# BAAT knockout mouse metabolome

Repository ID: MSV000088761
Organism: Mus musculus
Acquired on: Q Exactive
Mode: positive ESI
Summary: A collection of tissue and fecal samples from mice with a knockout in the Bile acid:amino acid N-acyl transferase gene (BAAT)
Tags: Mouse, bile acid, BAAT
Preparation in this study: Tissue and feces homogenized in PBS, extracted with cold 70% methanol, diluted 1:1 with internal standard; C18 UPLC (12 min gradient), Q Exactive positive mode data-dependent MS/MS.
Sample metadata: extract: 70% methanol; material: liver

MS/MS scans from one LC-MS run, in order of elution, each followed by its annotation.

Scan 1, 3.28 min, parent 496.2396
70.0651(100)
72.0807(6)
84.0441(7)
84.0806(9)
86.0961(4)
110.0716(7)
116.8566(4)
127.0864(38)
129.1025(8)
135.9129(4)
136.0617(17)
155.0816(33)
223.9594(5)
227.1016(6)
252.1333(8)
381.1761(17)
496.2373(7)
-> C22H34N5O8+; most likely C22H33N5O8 as [M+H]+. No structure assigned. Likely class: Polypeptides. Estimated probability 0.95.
Possible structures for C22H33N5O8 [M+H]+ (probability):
NCC(=O)N1CCCC1C(=O)N1CCCC1C(=O)NC(CCC(=O)O)C(=O)N1CCCC1C(=O)O (in silico) 20%
something else 80%
Peaks:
m/z 496.2373 C22H34N5O8+ precursor
m/z 381.1761 C17H25N4O6+
m/z 252.1333 C12H18N3O3+
m/z 227.1016 C10H15N2O4+
m/z 155.0816 C7H11N2O2+
m/z 136.0617 C5H6N5+
m/z 127.0864 C6H11N2O+
m/z 110.0716 C5H8N3+
m/z 86.0961 C5H12N+
m/z 84.0806 C5H10N+
m/z 84.0441 C4H6NO+
m/z 72.0807 C4H10N+
m/z 70.0651 C4H8N+

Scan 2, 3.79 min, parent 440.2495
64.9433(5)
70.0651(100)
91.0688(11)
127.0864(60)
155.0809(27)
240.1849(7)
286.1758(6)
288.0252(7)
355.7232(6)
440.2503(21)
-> C20H34N5O6+; most likely C20H33N5O6 as [M+H]+. No structure assigned. Likely class: Polypeptides. Estimated probability 0.97.
Possible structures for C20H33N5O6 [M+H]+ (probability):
CCC(C)C(NC(=O)C1CCCN1C(=O)C1CCCN1C(=O)CN)C(=O)NCC(=O)O (in silico) 8%
CC(C)CC(NC(=O)C1CCCN1C(=O)C1CCCN1C(=O)CN)C(=O)NCC(=O)O (in silico) 4%
something else 88%
Peaks:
m/z 440.2503 C20H34N5O6+ precursor
m/z 286.1758 C13H24N3O4+
m/z 155.0809 C7H11N2O2+
m/z 127.0864 C6H11N2O+
m/z 70.0651 C4H8N+

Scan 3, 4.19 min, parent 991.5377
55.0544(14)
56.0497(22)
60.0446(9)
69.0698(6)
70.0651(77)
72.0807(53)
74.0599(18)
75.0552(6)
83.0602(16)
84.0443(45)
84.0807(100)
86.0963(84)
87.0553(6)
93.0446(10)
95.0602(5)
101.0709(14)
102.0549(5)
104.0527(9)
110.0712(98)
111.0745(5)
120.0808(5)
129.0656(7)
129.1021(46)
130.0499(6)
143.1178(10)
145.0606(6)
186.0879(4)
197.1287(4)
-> Ion formula C52H83N2O12S2+; adduct and structure open. Likely class: Steroids and steroid derivatives. This ion alone may not settle the call. Estimated probability 0.90.
Peaks:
m/z 197.1287 C10H17N2O2+
m/z 145.0606 C5H9N2O3+
m/z 143.1178 C7H15N2O+
m/z 130.0499 C5H8NO3+
m/z 129.0656 C5H9N2O2+
m/z 104.0527 C4H10NS+
m/z 102.0549 C4H8NO2+
m/z 101.0709 C4H9N2O+
m/z 95.0602 C5H7N2+
m/z 93.0446 C5H5N2+
m/z 87.0553 C3H7N2O+
m/z 86.0963 C5H12N+
m/z 84.0807 C5H10N+
m/z 84.0443 C4H6NO+
m/z 83.0602 C4H7N2+
m/z 75.0552 C2H7N2O+
m/z 74.0599 C3H8NO+
m/z 72.0807 C4H10N+
m/z 70.0651 C4H8N+
m/z 69.0698 C5H9+
m/z 60.0446 C2H6NO+
m/z 56.0497 C3H6N+
m/z 55.0544 C4H7+

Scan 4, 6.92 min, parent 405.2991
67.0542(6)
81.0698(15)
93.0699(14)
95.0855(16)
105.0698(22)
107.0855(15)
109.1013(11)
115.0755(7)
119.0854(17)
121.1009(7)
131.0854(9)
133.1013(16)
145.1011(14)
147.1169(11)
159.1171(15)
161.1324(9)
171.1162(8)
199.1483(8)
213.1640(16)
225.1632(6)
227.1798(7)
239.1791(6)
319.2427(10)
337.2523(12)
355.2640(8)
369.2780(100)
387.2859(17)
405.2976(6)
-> Ion formula C25H41O4+; adduct and structure open. Likely class: Steroids and steroid derivatives. Estimated probability 1.00.
Peaks:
m/z 405.2976 C25H41O4+ precursor
m/z 369.2780 C25H37O2+ (2 H2O lost)
m/z 355.2640 C24H35O2+ (CH6O2 lost)
m/z 337.2523 C24H33O+ (CH8O3 lost)
m/z 319.2427 C24H31+ (CH10O4 lost)
m/z 227.1798 C17H23+
m/z 213.1640 C16H21+
m/z 199.1483 C15H19+
m/z 171.1162 C13H15+
m/z 161.1324 C12H17+
m/z 159.1171 C12H15+
m/z 147.1169 C11H15+
m/z 145.1011 C11H13+
m/z 133.1013 C10H13+
m/z 131.0854 C10H11+
m/z 121.1009 C9H13+
m/z 119.0854 C9H11+
m/z 115.0755 C6H11O2+
m/z 109.1013 C8H13+
m/z 107.0855 C8H11+
m/z 105.0698 C8H9+
m/z 95.0855 C7H11+
m/z 93.0699 C7H9+
m/z 81.0698 C6H9+
m/z 67.0542 C5H7+
